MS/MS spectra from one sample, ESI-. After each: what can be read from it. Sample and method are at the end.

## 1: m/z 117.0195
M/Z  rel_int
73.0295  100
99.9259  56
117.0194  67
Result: Composition C4H5O4-; not identified further. Eluted at 267 s. CE 30.
Peak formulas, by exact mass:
- 73.0295 = C3H5O2-
- 117.0194 = C4H5O4- (precursor)

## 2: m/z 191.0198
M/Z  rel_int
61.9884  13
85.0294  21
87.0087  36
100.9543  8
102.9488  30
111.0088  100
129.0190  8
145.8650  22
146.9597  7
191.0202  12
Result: Composition C6H7O7-; not identified further. Likely class: Carboxylic acids and derivatives. Eluted at 277 s. CE 30.
Peak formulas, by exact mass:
- 85.0294 = C4H5O2-
- 87.0087 = C3H3O3-
- 111.0088 = C5H3O3-
- 129.0190 = C5H5O4-
- 191.0202 = C6H7O7- (precursor)

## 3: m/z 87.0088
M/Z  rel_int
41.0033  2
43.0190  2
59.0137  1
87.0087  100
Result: Composition C3H3O3-; not identified further. Eluted at 271 s. CE 30.
Peak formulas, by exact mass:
- 41.0033 = C2HO-
- 43.0190 = C2H3O-
- 59.0137 = C2H3O2-
- 87.0087 = C3H3O3- (precursor)

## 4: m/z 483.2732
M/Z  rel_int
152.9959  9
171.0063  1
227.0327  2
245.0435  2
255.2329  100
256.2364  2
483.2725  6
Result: Lipid: LPG 16:0 (C22H45O9P, [M-H]-). Eluted at 268 s. CE 30.
Peak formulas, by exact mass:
- 152.9959 = C3H6O5P-
- 255.2329 = C16H31O2-
- 483.2725 = C22H44O9P- (precursor)

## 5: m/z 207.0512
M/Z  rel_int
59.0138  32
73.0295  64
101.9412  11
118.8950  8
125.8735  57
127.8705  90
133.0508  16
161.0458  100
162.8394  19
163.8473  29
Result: Composition C7H11O7-; not identified further. Eluted at 266 s. CE 30.
Peak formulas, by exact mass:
- 59.0138 = C2H3O2-
- 73.0295 = C3H5O2-
- 133.0508 = C5H9O4-
- 161.0458 = C6H9O5-

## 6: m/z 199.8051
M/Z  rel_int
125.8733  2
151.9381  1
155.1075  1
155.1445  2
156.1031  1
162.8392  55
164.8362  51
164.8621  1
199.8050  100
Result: No annotation. Eluted at 273 s. CE 30.

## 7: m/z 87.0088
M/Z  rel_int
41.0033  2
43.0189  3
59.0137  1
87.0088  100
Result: Composition C3H3O3-; not identified further. Eluted at 275 s. CE 30.
Peak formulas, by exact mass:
- 41.0033 = C2HO-
- 43.0189 = C2H3O-
- 59.0137 = C2H3O2-
- 87.0088 = C3H3O3- (precursor)

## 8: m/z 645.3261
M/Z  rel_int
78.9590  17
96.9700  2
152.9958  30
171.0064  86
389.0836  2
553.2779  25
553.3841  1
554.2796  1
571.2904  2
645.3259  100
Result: Precursor ion composition C28H54O14P-; no structure assigned. Eluted at 272 s. CE 30.
Peak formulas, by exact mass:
- 78.9590 = O3P-
- 152.9958 = C3H6O5P-
- 171.0064 = C3H8O6P-
- 553.2779 = C25H46O11P-
- 645.3259 = C28H54O14P- (precursor)

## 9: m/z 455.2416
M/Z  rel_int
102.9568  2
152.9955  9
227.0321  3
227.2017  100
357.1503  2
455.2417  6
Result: [M-H]- of LPG 14:0, C20H41O9P (rule-based lipid annotation). Eluted at 270 s. CE 30.
Peak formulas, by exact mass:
- 152.9955 = C3H6O5P-
- 227.2017 = C14H27O2-
- 455.2417 = C20H40O9P- (precursor)

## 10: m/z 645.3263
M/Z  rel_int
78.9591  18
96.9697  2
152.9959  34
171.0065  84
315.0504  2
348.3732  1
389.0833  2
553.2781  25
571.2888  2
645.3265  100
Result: Level 4: C28H55O14P | [M-H]-. Eluted at 267 s. CE 30.
Peak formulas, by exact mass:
- 78.9591 = O3P-
- 152.9959 = C3H6O5P-
- 171.0065 = C3H8O6P-
- 553.2781 = C25H46O11P-
- 645.3265 = C28H54O14P- (precursor)

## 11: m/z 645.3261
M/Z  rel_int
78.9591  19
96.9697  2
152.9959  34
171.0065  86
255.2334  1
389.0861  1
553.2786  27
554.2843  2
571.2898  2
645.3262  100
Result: Formula only (level 4): C28H55O14P, [M-H]-. Eluted at 276 s. CE 30.
Peak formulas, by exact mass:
- 78.9591 = O3P-
- 152.9959 = C3H6O5P-
- 171.0065 = C3H8O6P-
- 553.2786 = C25H46O11P-
- 645.3262 = C28H54O14P- (precursor)

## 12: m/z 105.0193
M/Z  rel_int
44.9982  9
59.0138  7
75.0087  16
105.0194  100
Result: Composition C3H5O4-; not identified further. Likely class: Organooxygen compounds. Eluted at 273 s. CE 30.
Peak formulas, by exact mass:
- 44.9982 = CHO2-
- 59.0138 = C2H3O2-
- 75.0087 = C2H3O3-
- 105.0194 = C3H5O4- (precursor)

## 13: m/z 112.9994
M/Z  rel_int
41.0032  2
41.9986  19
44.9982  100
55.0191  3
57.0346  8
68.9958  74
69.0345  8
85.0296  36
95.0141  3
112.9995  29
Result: Ion C3HN2O3-, likely [M-H]- of C3H2N2O3; structure open. Eluted at 266 s. CE 30.
Chance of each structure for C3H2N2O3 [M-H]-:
- Parabanic acid, O=C1NC(=O)C(=O)N1, p=0.35
- pyrazolidine-3,4,5-trione, O=C1NNC(=O)C1=O, p=0.08
- not listed, p=0.57
Peak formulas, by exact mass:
- 41.9986 = CNO-
- 44.9982 = CHO2-
- 112.9995 = C3HN2O3- (precursor)

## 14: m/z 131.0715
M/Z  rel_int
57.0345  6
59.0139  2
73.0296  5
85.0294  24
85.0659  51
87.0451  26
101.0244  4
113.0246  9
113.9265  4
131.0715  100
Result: Composition C6H11O3-; not identified further. Eluted at 266 s. CE 30.
Peak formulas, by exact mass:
- 57.0345 = C3H5O-
- 59.0139 = C2H3O2-
- 73.0296 = C3H5O2-
- 85.0294 = C4H5O2-
- 85.0659 = C5H9O-
- 87.0451 = C4H7O2-
- 101.0244 = C4H5O3-
- 131.0715 = C6H11O3- (precursor)

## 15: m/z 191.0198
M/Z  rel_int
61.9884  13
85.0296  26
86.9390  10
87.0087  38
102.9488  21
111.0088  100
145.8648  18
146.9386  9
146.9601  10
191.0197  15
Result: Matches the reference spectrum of Citric acid. Formula C6H8O7, ion [M-H]-, structure O=C(O)CC(O)(CC(=O)O)C(=O)O. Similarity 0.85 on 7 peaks. Eluted at 269 s. CE 30.
Peak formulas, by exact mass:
- 85.0296 = C4H5O2-
- 87.0087 = C3H3O3-
- 111.0088 = C5H3O3-
- 191.0197 = C6H7O7- (precursor)

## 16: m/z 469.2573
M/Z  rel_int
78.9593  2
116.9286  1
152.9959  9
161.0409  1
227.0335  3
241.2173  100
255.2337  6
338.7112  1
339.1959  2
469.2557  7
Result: lysophosphatidylglycerol; LPG 15:0; C21H43O9P; [M-H]-. Eluted at 276 s. CE 30.
Peak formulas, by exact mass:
- 152.9959 = C3H6O5P-
- 241.2173 = C15H29O2-
- 469.2557 = C21H42O9P- (precursor)

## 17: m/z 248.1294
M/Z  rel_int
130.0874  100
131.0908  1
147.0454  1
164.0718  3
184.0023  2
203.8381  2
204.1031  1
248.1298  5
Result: Ion C14H18NO3-, likely [M-H]- of C14H19NO3; structure open. Eluted at 271 s. CE 30.
Chance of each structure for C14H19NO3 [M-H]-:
- phenylacetylleucine, CC(C)CC(NC(=O)Cc1ccccc1)C(=O)O, p=0.12
- phenylacetylisoleucine, CCC(C)C(NC(=O)Cc1ccccc1)C(=O)O, p=0.06
- not listed, p=0.82
Peak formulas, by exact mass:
- 130.0874 = C6H12NO2-
- 248.1298 = C14H18NO3- (precursor)

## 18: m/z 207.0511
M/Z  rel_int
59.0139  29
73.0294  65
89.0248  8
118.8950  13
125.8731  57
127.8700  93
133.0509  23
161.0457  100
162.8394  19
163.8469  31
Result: Composition C7H11O7-; not identified further. Eluted at 271 s. CE 30.
Peak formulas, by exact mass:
- 59.0139 = C2H3O2-
- 73.0294 = C3H5O2-
- 89.0248 = C3H5O3-
- 133.0509 = C5H9O4-
- 161.0457 = C6H9O5-

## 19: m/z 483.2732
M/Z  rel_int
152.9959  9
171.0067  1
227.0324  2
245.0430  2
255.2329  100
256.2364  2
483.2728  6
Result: Level 3: LPG 16:0 | C22H45O9P | [M-H]-. Eluted at 277 s. CE 30.
Peak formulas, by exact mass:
- 152.9959 = C3H6O5P-
- 255.2329 = C16H31O2-
- 483.2728 = C22H44O9P- (precursor)

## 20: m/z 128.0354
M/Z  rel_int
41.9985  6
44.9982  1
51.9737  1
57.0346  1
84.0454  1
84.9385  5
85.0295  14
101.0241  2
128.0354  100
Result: Composition C5H6NO3-; not identified further. Eluted at 268 s. CE 30.
Peak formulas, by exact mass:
- 41.9985 = CNO-
- 44.9982 = CHO2-
- 57.0346 = C3H5O-
- 84.0454 = C4H6NO-
- 85.0295 = C4H5O2-
- 101.0241 = C4H5O3-
- 128.0354 = C5H6NO3- (precursor)

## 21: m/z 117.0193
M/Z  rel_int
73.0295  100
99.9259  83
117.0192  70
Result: Composition C4H5O4-; not identified further. Eluted at 271 s. CE 30.
Peak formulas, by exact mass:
- 73.0295 = C3H5O2-
- 117.0192 = C4H5O4- (precursor)

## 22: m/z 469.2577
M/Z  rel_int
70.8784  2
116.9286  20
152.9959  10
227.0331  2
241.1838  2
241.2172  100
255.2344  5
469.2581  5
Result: Lipid: LPG 15:0 (C21H43O9P, [M-H]-). Eluted at 271 s. CE 30.
Peak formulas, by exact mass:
- 152.9959 = C3H6O5P-
- 241.2172 = C15H29O2-
- 469.2581 = C21H42O9P- (precursor)

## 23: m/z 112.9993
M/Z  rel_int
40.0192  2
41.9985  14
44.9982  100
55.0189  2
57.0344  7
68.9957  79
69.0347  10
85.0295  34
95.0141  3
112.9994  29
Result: Ion C3HN2O3-, likely [M-H]- of C3H2N2O3; structure open. Eluted at 271 s. CE 30.
Chance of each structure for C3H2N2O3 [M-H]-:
- Parabanic acid, O=C1NC(=O)C(=O)N1, p=0.35
- pyrazolidine-3,4,5-trione, O=C1NNC(=O)C1=O, p=0.08
- not listed, p=0.57
Peak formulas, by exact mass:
- 41.9985 = CNO-
- 44.9982 = CHO2-
- 112.9994 = C3HN2O3- (precursor)

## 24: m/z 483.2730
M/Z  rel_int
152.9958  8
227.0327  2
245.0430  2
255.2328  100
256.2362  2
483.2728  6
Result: LPG 16:0, C22H45O9P, [M-H]-; lysophosphatidylglycerol by its class-specific fragments. Eluted at 272 s. CE 30.
Peak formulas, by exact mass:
- 152.9958 = C3H6O5P-
- 255.2328 = C16H31O2-
- 483.2728 = C22H44O9P- (precursor)

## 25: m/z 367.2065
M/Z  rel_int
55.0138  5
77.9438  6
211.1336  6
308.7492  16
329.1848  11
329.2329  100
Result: No confident match or formula. Eluted at 270 s. CE 30.

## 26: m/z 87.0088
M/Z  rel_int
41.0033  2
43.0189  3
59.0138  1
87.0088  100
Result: Composition C3H3O3-; not identified further. Eluted at 267 s. CE 30.
Peak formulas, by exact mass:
- 41.0033 = C2HO-
- 43.0189 = C2H3O-
- 59.0138 = C2H3O2-
- 87.0088 = C3H3O3- (precursor)

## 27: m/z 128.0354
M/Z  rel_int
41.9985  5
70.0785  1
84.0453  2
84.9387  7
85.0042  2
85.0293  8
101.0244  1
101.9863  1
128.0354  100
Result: Composition C5H6NO3-; not identified further. Eluted at 272 s. CE 30.
Peak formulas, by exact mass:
- 41.9985 = CNO-
- 84.0453 = C4H6NO-
- 85.0293 = C4H5O2-
- 101.0244 = C4H5O3-
- 128.0354 = C5H6NO3- (precursor)

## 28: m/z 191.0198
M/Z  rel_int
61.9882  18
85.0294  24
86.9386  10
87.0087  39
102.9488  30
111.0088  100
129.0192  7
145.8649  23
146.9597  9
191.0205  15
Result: Composition C6H7O7-; not identified further. Likely class: Carboxylic acids and derivatives. Eluted at 273 s. CE 30.
Peak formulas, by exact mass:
- 85.0294 = C4H5O2-
- 87.0087 = C3H3O3-
- 111.0088 = C5H3O3-
- 129.0192 = C5H5O4-
- 191.0205 = C6H7O7- (precursor)

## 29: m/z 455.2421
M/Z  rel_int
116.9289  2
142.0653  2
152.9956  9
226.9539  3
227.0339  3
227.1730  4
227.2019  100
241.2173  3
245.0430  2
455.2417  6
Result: Level 3: LPG 14:0 | C20H41O9P | [M-H]-. Eluted at 265 s. CE 30.
Peak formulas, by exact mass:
- 152.9956 = C3H6O5P-
- 227.2019 = C14H27O2-
- 455.2417 = C20H40O9P- (precursor)

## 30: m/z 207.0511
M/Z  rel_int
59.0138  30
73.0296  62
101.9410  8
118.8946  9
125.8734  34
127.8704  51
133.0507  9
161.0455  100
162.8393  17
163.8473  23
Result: Composition C7H11O7-; not identified further. Eluted at 275 s. CE 30.
Peak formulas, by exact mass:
- 59.0138 = C2H3O2-
- 73.0296 = C3H5O2-
- 133.0507 = C5H9O4-
- 161.0455 = C6H9O5-

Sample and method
Species: Lacticaseibacillus casei
Acquired on: Thermo Orbitrap Exploris 120
Preparation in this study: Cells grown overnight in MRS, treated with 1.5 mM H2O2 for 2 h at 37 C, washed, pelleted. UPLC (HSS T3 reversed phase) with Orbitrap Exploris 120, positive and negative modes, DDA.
Sample metadata: genotype: evolved strain; time: 2 hours; dose: 1.5 mM; medium: MRS; method: negative ion mode, reversed phase; treatment: hydrogen peroxide oxidative stress; material: bacterial cells
Dataset: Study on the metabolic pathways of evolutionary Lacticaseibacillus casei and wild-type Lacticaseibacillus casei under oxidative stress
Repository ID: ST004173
